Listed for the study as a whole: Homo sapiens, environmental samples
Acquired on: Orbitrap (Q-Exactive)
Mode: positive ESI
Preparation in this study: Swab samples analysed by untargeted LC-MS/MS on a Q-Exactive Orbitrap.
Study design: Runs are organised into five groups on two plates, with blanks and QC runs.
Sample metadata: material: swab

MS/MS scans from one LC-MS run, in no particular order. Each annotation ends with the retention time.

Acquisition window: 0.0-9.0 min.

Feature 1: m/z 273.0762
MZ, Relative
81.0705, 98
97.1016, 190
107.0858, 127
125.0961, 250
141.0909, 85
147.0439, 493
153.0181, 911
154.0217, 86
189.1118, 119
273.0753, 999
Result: The ion is C15H13O5+. Elutes at 3.7 min.
Chance of each structure for C15H12O5 [M+H]+: Naringenin chalcone, O=C(C=Cc1ccc(O)cc1)c1c(O)cc(O)cc1O, p=0.07; naringenin, O=C1CC(c2ccc(O)cc2)Oc2cc(O)cc(O)c21, p=0.05; none of these, p=0.88
Annotated peaks: m/z 147.0439 C9H7O2+; m/z 153.0181 C7H5O4+; m/z 273.0753 C15H13O5+ (precursor)

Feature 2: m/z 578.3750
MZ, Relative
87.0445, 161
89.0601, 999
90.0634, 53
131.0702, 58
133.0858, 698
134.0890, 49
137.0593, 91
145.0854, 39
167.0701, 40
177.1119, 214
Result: Likely formula C25H52O13 ([M+NH4]+, ion C25H56NO13+). Likely class: Organooxygen compounds. Elutes at 2.6 min.
Chance of each structure for C25H52O13 [M+NH4]+: COCCOCCOCCOCCOCCOCCOCCOCCOCCOCCOCCOCCO, p=0.30; CC(O)COCCOCCOCCOCCOCCOCCOCCOCCOCCOCCOCCO, p=0.13; OCCCOCCOCCOCCOCCOCCOCCOCCOCCOCCOCCOCCO (in silico), p=0.04; none of these, p=0.53
Annotated peaks: m/z 87.0445 C4H7O2+; m/z 89.0601 C4H9O2+; m/z 131.0702 C6H11O3+; m/z 137.0593 C8H9O2+; m/z 167.0701 C9H11O3+; m/z 177.1119 C8H17O4+

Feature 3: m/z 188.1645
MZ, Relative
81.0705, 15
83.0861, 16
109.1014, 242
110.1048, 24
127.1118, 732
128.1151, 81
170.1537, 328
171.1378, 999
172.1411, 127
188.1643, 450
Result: The ion is C10H22NO2+. Elutes at 3.4 min.
Annotated peaks: m/z 109.1014 C8H13+ (C2H9NO2 lost); m/z 127.1118 C8H15O+ (C2H7NO lost); m/z 170.1537 C10H20NO+ (H2O lost); m/z 171.1378 C10H19O2+ (NH3 lost); m/z 188.1643 C10H22NO2+ (precursor)

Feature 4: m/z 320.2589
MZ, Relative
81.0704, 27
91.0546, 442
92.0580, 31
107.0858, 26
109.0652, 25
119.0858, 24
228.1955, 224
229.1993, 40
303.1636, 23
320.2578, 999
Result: Likely formula C20H34NO2 ([M]+, ion C20H34NO2+). Elutes at 3.6 min.
Chance of each structure for C20H34NO2 [M]+: C[N+](C)(CCCCCCCCCCC(=O)O)Cc1ccccc1 (in silico), p=0.21; none of these, p=0.79
Annotated peaks: m/z 81.0704 C6H9+; m/z 91.0546 C7H7+; m/z 107.0858 C8H11+; m/z 109.0652 C7H9O+; m/z 119.0858 C9H11+; m/z 228.1955 C13H26NO2+ (C7H8 lost); m/z 320.2578 C20H34NO2+ (precursor)

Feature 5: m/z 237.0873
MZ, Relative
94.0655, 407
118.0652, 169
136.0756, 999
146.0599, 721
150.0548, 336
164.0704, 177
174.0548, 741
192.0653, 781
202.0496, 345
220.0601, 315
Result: Formylkynurenine, C11H12N2O4, [M+H]+, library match (level 2). SMILES NC(CC(=O)c1ccccc1NC=O)C(=O)O. Compound class: Organic oxygen compounds > Organooxygen compounds. Elutes at 0.6 min.
Annotated peaks: m/z 94.0655 C6H8N+; m/z 118.0652 C8H8N+; m/z 136.0756 C8H10NO+; m/z 146.0599 C9H8NO+ (C2H5NO3 lost); m/z 150.0548 C8H8NO2+ (*C(=O)c1ccccc1NC=O); m/z 164.0704 C9H10NO2+ (*CC(=O)c1ccccc1NC=O); m/z 174.0548 C10H8NO2+ (CH5NO2 lost); m/z 192.0653 C10H10NO3+ (CH3NO lost); m/z 202.0496 C11H8NO3+ (H2O + NH3 lost); m/z 220.0601 C11H10NO4+ (NH3 lost)

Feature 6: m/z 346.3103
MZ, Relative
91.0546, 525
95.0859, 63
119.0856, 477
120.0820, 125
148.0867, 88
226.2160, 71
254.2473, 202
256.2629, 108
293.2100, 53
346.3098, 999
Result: The ion is C23H40NO+. Elutes at 4.6 min.
Annotated peaks: m/z 91.0546 C7H7+; m/z 95.0859 C7H11+; m/z 119.0856 C9H11+; m/z 226.2160 C14H28NO+; m/z 254.2473 C16H32NO+ (C7H8 lost); m/z 256.2629 C16H34NO+ (C7H6 lost); m/z 346.3098 C23H40NO+ (precursor)

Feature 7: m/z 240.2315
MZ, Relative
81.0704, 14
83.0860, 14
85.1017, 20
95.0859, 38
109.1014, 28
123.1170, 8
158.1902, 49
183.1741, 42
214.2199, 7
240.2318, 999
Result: The ion is C15H30NO+. Elutes at 4.5 min.
Annotated peaks: m/z 81.0704 C6H9+; m/z 83.0860 C6H11+; m/z 85.1017 C6H13+; m/z 95.0859 C7H11+; m/z 109.1014 C8H13+; m/z 123.1170 C9H15+; m/z 158.1902 C10H24N+ (C5H6O lost); m/z 183.1741 C12H23O+ (C3H7N lost); m/z 240.2318 C15H30NO+ (precursor)

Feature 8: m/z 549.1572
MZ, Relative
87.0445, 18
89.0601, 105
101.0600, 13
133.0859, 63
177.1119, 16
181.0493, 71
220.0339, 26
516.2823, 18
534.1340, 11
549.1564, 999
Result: Likely formula C24H30O13 ([M+Na]+, ion C24H30NaO13+). Likely class: Tannins. Elutes at 2.9 min.
Annotated peaks: m/z 87.0445 C4H7O2+; m/z 89.0601 C4H9O2+; m/z 101.0600 C5H9O2+; m/z 177.1119 C8H17O4+; m/z 181.0493 C9H9O4+; m/z 220.0339 C9H9NaO5+•; m/z 534.1340 C23H27NaO13+•; m/z 549.1564 C24H30NaO13+ (precursor)

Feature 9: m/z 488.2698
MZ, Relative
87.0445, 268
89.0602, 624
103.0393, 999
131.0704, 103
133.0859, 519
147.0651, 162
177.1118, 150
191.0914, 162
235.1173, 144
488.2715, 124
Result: Likely formula C20H38O12 ([M+NH4]+, ion C20H42NO12+). Likely class: Carboxylic acids and derivatives. Elutes at 2.2 min.
Chance of each structure for C20H38O12 [M+NH4]+: COC(=O)CCOCCOCCOCCOCCOCCOCCOCCOCC(=O)O, p=0.24; CC(=O)OCCOCCOCCOCCOCCOCCOCCOCCOCC(=O)O, p=0.17; O=CCOCCOCCOCCOCCOCCOCCOCCOCCOCC(=O)O (in silico), p=0.03; none of these, p=0.56
Annotated peaks: m/z 87.0445 C4H7O2+; m/z 89.0602 C4H9O2+; m/z 103.0393 C4H7O3+; m/z 131.0704 C6H11O3+; m/z 147.0651 C6H11O4+; m/z 177.1118 C8H17O4+; m/z 191.0914 C8H15O5+; m/z 235.1173 C10H19O6+; m/z 488.2715 C20H42NO12+ (precursor)

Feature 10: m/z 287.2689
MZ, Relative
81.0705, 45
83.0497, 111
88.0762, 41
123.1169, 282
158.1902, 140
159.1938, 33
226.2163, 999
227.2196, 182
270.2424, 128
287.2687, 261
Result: Likely formula C16H34N2O2 ([M+H]+, ion C16H35N2O2+). Elutes at 4.2 min.
Chance of each structure for C16H34N2O2 [M+H]+: N-[2-(2-hydroxyethylamino)ethyl]dodecanamide, CCCCCCCCCCCC(=O)NCCNCCO, p=0.24; none of these, p=0.76
Annotated peaks: m/z 81.0705 C6H9+; m/z 83.0497 C5H7O+; m/z 88.0762 C4H10NO+; m/z 123.1169 C9H15+; m/z 158.1902 C10H24N+; m/z 226.2163 C14H28NO+ (C2H7NO lost); m/z 270.2424 C16H32NO2+ (NH3 lost); m/z 287.2687 C16H35N2O2+ (precursor)

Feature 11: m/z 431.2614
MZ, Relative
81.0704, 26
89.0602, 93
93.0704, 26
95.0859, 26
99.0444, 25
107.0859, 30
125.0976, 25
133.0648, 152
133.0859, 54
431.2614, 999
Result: Likely formula C20H40O8 ([M+Na]+, ion C20H40NaO8+). Likely class: Fatty Acyls. This ion alone may not settle the call. Elutes at 4.6 min.
Annotated peaks: m/z 81.0704 C6H9+; m/z 89.0602 C4H9O2+; m/z 93.0704 C7H9+; m/z 95.0859 C7H11+; m/z 99.0444 C5H7O2+; m/z 107.0859 C8H11+; m/z 133.0648 C9H9O+; m/z 431.2614 C20H40NaO8+ (precursor)

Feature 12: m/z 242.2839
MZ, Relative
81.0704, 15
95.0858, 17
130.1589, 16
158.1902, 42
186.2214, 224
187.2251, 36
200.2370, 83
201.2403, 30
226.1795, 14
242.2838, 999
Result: The ion is C16H36N+. Likely class: Organonitrogen compounds. Elutes at 4.6 min.
Annotated peaks: m/z 130.1589 C8H20N+; m/z 158.1902 C10H24N+ (C6H12 lost); m/z 186.2214 C12H28N+ (C4H8 lost); m/z 200.2370 C13H30N+ (C3H6 lost); m/z 242.2838 C16H36N+ (precursor)

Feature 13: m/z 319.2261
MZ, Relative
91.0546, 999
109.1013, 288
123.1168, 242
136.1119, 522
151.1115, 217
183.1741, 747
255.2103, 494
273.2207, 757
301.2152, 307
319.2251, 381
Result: The ion is C20H31O3+. Elutes at 4.5 min.
Annotated peaks: m/z 91.0546 C7H7+; m/z 109.1013 C8H13+; m/z 123.1168 C9H15+; m/z 151.1115 C10H15O+; m/z 183.1741 C12H23O+; m/z 255.2103 C19H27+ (CH2O2 + H2O lost); m/z 273.2207 C19H29O+ (CH2O2 lost); m/z 301.2152 C20H29O2+ (H2O lost); m/z 319.2251 C20H31O3+ (precursor)

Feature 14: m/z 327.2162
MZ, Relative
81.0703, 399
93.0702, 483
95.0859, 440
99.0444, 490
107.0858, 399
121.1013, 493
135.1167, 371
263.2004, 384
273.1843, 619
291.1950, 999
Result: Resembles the [M+H-H2O]+ spectrum of FA 18:2;O3 (m/z 311.2217); the precursor differs by +O. Ion formula C18H31O5+. The link is tentative. Elutes at 4.5 min.
Annotated peaks: m/z 81.0703 C6H9+; m/z 93.0702 C7H9+; m/z 95.0859 C7H11+; m/z 99.0444 C5H7O2+; m/z 107.0858 C8H11+; m/z 121.1013 C9H13+; m/z 135.1167 C10H15+; m/z 273.1843 C18H25O2+ (3 H2O lost); m/z 291.1950 C18H27O3+ (2 H2O lost)

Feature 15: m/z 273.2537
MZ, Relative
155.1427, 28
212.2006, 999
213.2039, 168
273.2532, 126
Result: The ion is C15H33N2O2+. Elutes at 3.8 min.
Annotated peaks: m/z 212.2006 C13H26NO+ (C2H7NO lost); m/z 273.2532 C15H33N2O2+ (precursor)

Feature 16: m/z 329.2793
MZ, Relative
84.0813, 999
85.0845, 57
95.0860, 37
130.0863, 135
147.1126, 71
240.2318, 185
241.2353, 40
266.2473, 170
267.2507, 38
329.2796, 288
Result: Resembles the [M+H]+ spectrum of FA 14:1 amide of lysine (m/z 355.2955); the precursor differs by -C2H2. Likely C18H36N2O3, observed as [M+H]+. Likely change: C2H2 fewer. The link is tentative. Elutes at 4.3 min.
Annotated peaks: m/z 84.0813 C5H10N+; m/z 95.0860 C7H11+; m/z 130.0863 C6H12NO2+; m/z 147.1126 C6H15N2O2+; m/z 266.2473 C17H32NO+ (CH5NO2 lost); m/z 329.2796 C18H37N2O3+ (precursor)

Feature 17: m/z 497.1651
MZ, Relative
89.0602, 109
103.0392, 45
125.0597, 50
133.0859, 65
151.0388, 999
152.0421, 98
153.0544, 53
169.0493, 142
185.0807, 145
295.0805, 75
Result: The ion is C23H29O12+. Likely class: Tannins. Elutes at 3.0 min.
Annotated peaks: m/z 89.0602 C4H9O2+; m/z 103.0392 C4H7O3+; m/z 125.0597 C7H9O2+; m/z 151.0388 C8H7O3+; m/z 153.0544 C8H9O3+; m/z 169.0493 C8H9O4+; m/z 185.0807 C9H13O4+; m/z 295.0805 C14H15O7+

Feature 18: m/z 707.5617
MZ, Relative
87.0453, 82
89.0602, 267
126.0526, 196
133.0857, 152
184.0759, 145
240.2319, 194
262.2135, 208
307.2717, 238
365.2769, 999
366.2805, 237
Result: The ion is C38H76N4NaO6+. Likely class: Carboxylic acids and derivatives. Elutes at 4.3 min.
Annotated peaks: m/z 126.0526 C4H9NNaO2+; m/z 184.0759 C12H10NO+; m/z 240.2319 C15H30NO+

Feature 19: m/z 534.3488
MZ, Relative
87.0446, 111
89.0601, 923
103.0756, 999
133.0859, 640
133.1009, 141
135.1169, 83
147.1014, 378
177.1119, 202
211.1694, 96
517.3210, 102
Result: Likely formula C23H48O12 ([M+NH4]+, ion C23H52NO12+). Likely class: Organooxygen compounds. Elutes at 2.6 min.
Chance of each structure for C23H48O12 [M+NH4]+: COCCOCCOCCOCCOCCOCCOCCOCCOCCOCCOCCO, p=0.47; none of these, p=0.53
Annotated peaks: m/z 87.0446 C4H7O2+; m/z 89.0601 C4H9O2+; m/z 103.0756 C5H11O2+; m/z 135.1169 C10H15+; m/z 147.1014 C7H15O3+; m/z 177.1119 C8H17O4+; m/z 211.1694 C13H23O2+; m/z 517.3210 C23H49O12+ (NH3 lost)

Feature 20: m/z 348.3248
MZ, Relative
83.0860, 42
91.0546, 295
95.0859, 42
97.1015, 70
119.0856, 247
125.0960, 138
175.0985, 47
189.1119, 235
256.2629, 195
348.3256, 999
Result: The ion is C23H42NO+. Likely class: Benzene and substituted derivatives. Elutes at 4.5 min.
Annotated peaks: m/z 83.0860 C6H11+; m/z 91.0546 C7H7+; m/z 95.0859 C7H11+; m/z 97.1015 C7H13+; m/z 119.0856 C9H11+; m/z 125.0960 C8H13O+; m/z 256.2629 C16H34NO+ (C7H8 lost); m/z 348.3256 C23H42NO+ (precursor)

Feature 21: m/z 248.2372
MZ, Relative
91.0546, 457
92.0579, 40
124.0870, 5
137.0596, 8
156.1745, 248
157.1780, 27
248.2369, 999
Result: The ion is C17H30N+. Likely class: Benzene and substituted derivatives. Elutes at 4.2 min.
Annotated peaks: m/z 91.0546 C7H7+; m/z 156.1745 C10H22N+ (C7H8 lost); m/z 248.2369 C17H30N+ (precursor)

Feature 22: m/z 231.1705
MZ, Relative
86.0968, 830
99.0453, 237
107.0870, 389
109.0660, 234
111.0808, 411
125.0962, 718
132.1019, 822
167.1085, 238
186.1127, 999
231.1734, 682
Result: Likely formula C11H22N2O3 ([M+H]+, ion C11H23N2O3+). Likely class: Carboxylic acids and derivatives. Elutes at 1.2 min.
Annotated peaks: m/z 86.0968 C5H12N+; m/z 111.0808 C7H11O+; m/z 125.0962 C8H13O+; m/z 132.1019 C6H14NO2+ (C5H9NO lost); m/z 186.1127 C9H16NO3+ (C2H7N lost)

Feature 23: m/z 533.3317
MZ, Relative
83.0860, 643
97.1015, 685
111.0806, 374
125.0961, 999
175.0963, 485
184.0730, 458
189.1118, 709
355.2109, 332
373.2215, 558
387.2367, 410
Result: Formula only (level 4): C27H48O10, [M+H]+. Elutes at 4.5 min.
Annotated peaks: m/z 83.0860 C6H11+; m/z 97.1015 C7H13+; m/z 111.0806 C7H11O+; m/z 125.0961 C8H13O+; m/z 175.0963 C8H15O4+; m/z 184.0730 C9H12O4+•; m/z 189.1118 C9H17O4+; m/z 355.2109 C19H31O6+; m/z 373.2215 C19H33O7+; m/z 387.2367 C20H35O7+

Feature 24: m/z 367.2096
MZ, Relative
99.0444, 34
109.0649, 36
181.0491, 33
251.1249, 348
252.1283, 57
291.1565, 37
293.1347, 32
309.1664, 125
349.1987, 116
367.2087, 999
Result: The ion is C18H32NaO6+. This ion alone may not settle the call. Elutes at 2.9 min.
Annotated peaks: m/z 99.0444 C5H7O2+; m/z 109.0649 C7H9O+; m/z 181.0491 C9H9O4+; m/z 251.1249 C12H20NaO4+; m/z 291.1565 C15H24NaO4+ (C3H8O2 lost); m/z 293.1347 C14H22NaO5+ (C4H10O lost); m/z 309.1664 C15H26NaO5+ (C3H6O lost); m/z 349.1987 C18H30NaO5+ (H2O lost); m/z 367.2087 C18H32NaO6+ (precursor)

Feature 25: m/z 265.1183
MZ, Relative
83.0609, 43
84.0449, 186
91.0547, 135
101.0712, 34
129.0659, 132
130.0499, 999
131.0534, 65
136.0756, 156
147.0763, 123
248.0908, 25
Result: [M+H]+ of Phenylacetylglutamine (C13H16N2O4); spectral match. NC(=O)CCC(NC(=O)Cc1ccccc1)C(=O)O. Class: Carboxylic acids and derivatives. Elutes at 1.8 min.
Annotated peaks: m/z 83.0609 C4H7N2+; m/z 84.0449 C4H6NO+; m/z 91.0547 C7H7+ benzyl/tropylium; m/z 101.0712 C4H9N2O+; m/z 129.0659 C5H9N2O2+; m/z 130.0499 C5H8NO3+ (*C(CCC(N)=O)C(=O)O); m/z 136.0756 C8H10NO+ (*NC(=O)Cc1ccccc1); m/z 147.0763 C5H11N2O3+ (*NC(CCC(N)=O)C(=O)O); m/z 248.0908 C13H14NO4+ (NH3 lost)

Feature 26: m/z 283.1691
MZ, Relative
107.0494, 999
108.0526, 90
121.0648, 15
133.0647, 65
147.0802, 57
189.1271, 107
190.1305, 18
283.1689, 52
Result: The ion is C19H23O2+. Elutes at 4.1 min.
Chance of each structure for C19H24O3 [M+H-H2O]+: Centrolobol, Oc1ccc(CCCCC(O)CCc2ccc(O)cc2)cc1, p=0.10; none of these, p=0.90
Annotated peaks: m/z 107.0494 C7H7O+; m/z 133.0647 C9H9O+; m/z 147.0802 C10H11O+; m/z 189.1271 C13H17O+ (C6H6O lost); m/z 283.1689 C19H23O2+ (precursor)

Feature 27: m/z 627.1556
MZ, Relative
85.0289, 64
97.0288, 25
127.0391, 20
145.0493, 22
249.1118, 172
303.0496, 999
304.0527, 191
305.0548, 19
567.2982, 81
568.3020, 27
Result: Likely formula C27H30O17 ([M+H]+, ion C27H31O17+). Likely class: Flavonoids. Elutes at 2.3 min.
Annotated peaks: m/z 85.0289 C4H5O2+; m/z 249.1118 C14H17O4+; m/z 303.0496 C15H11O7+

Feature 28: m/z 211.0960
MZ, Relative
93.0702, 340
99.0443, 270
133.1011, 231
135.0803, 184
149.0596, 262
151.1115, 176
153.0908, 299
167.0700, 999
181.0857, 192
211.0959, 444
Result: Formula only (level 4): ion C11H15O4+; adduct uncertain. Elutes at 2.3 min.
Annotated peaks: m/z 93.0702 C7H9+; m/z 99.0443 C5H7O2+; m/z 135.0803 C9H11O+ (C2H4O3 lost); m/z 149.0596 C9H9O2+ (C2H6O2 lost); m/z 153.0908 C9H13O2+ (C2H2O2 lost); m/z 167.0700 C9H11O3+ (C2H4O lost); m/z 181.0857 C10H13O3+ (CH2O lost); m/z 211.0959 C11H15O4+ (precursor)

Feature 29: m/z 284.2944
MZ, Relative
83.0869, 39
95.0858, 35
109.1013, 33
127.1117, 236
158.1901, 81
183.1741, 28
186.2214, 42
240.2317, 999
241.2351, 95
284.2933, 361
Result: The ion is C18H38NO+. Elutes at 4.3 min.
Annotated peaks: m/z 127.1117 C8H15O+; m/z 158.1901 C10H24N+; m/z 186.2214 C12H28N+ (C6H10O lost); m/z 240.2317 C15H30NO+ (C3H8 lost); m/z 284.2933 C18H38NO+ (precursor)

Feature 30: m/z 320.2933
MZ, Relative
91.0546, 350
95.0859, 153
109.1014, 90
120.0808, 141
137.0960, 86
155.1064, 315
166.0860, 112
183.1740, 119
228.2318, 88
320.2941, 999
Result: The ion is C21H38NO+. Elutes at 4.3 min.
Chance of each structure for C21H38NO [M]+: benzyl-(2-hydroxydodecyl)-dimethylazanium, CCCCCCCCCCC(O)C[N+](C)(C)Cc1ccccc1, p=0.18; none of these, p=0.82
Annotated peaks: m/z 91.0546 C7H7+; m/z 95.0859 C7H11+; m/z 109.1014 C8H13+; m/z 120.0808 C8H10N+; m/z 137.0960 C9H13O+; m/z 183.1740 C12H23O+; m/z 228.2318 C14H30NO+ (C7H8 lost); m/z 320.2941 C21H38NO+ (precursor)

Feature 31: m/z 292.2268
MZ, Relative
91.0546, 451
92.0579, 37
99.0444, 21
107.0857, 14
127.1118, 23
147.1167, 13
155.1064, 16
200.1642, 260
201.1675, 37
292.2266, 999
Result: Likely formula C18H30NO2 ([M]+, ion C18H30NO2+). Likely class: Benzene and substituted derivatives. Elutes at 3.0 min.
Chance of each structure for C18H30NO2 [M]+: C[N+](C)(CCCCCCCCC(=O)O)Cc1ccccc1 (in silico), p=0.21; none of these, p=0.79
Annotated peaks: m/z 91.0546 C7H7+; m/z 99.0444 C5H7O2+; m/z 127.1118 C8H15O+; m/z 200.1642 C11H22NO2+ (C7H8 lost); m/z 292.2266 C18H30NO2+ (precursor)

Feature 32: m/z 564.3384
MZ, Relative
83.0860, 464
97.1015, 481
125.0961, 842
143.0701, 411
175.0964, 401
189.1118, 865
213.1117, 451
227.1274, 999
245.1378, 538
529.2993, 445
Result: The ion is C27H50NO11+. Elutes at 4.5 min.
Annotated peaks: m/z 83.0860 C6H11+; m/z 97.1015 C7H13+; m/z 125.0961 C8H13O+; m/z 143.0701 C7H11O3+; m/z 175.0964 C8H15O4+; m/z 189.1118 C9H17O4+; m/z 213.1117 C11H17O4+; m/z 227.1274 C12H19O4+; m/z 245.1378 C12H21O5+; m/z 529.2993 C27H45O10+ (H2O + NH3 lost)

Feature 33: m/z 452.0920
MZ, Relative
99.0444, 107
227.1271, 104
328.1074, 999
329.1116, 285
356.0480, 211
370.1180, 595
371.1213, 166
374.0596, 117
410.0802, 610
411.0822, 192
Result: Likely formula C22H17N3O6S ([M+H]+, ion C22H18N3O6S+). Likely class: Anthracenes. Elutes at 4.1 min.
Chance of each structure for C22H17N3O6S [M+H]+: CC(=O)Nc1ccc(Nc2cc(S(=O)(=O)O)c(N)c3c2C(=O)c2ccccc2C3=O)cc1, p=0.18; CC(=O)Nc1cccc(Nc2cc(S(=O)(=O)O)c(N)c3c2C(=O)c2ccccc2C3=O)c1, p=0.14; none of these, p=0.68
Annotated peaks: m/z 99.0444 C5H7O2+; m/z 328.1074 C20H14N3O2+; m/z 370.1180 C22H16N3O3+ (H2O3S lost); m/z 374.0596 C20H12N3O3S+ (C2H6O3 lost); m/z 410.0802 C20H16N3O5S+ (C2H2O lost)
